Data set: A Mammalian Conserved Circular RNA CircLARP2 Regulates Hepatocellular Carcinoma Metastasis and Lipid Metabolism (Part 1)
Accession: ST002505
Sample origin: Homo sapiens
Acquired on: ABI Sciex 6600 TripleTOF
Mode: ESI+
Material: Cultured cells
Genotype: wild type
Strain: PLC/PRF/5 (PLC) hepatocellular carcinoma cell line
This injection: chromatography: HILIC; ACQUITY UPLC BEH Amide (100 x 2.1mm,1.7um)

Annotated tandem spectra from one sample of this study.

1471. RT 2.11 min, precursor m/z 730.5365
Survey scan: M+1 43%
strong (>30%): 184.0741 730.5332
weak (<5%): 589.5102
phosphatidylcholine; PC 32:2; C40H76NO8P; [M+H]+.

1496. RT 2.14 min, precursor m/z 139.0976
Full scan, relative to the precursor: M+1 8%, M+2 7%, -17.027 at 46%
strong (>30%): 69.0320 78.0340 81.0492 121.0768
Composition C6H11N4+; not identified further. May be an in-source fragment. Estimated probability 0.94.
Annotated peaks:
- m/z 78.0340 C5H4N+ (loss of CH7N3)

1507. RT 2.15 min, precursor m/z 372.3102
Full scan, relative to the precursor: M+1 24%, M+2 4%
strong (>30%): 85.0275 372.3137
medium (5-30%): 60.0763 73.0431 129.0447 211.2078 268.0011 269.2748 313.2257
Composition C21H42NO4+; not identified further. Class: Fatty Acyls. Estimated probability 0.99.
Annotated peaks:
- m/z 85.0275 C4H5O2+
- m/z 372.3137 C21H42NO4+ precursor

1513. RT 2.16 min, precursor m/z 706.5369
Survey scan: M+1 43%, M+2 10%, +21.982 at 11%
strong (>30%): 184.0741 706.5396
Lipid: PC 30:0 (C38H76NO8P, [M+H]+). Sum composition; the individual chains are not resolved.

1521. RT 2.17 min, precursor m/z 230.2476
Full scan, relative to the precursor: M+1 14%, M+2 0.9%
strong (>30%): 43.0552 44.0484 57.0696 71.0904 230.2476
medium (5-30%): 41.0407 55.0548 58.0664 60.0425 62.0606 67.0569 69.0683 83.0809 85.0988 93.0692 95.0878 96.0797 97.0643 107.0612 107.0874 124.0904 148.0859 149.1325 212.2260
Composition C14H32NO+; not identified further. Estimated probability 0.99.
Annotated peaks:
- m/z 43.0552 C3H7+
- m/z 44.0484 C2H6N+
- m/z 55.0548 C4H7+
- m/z 57.0696 C4H9+
- m/z 58.0664 C3H8N+
- m/z 62.0606 C2H8NO+
- m/z 230.2476 C14H32NO+ precursor
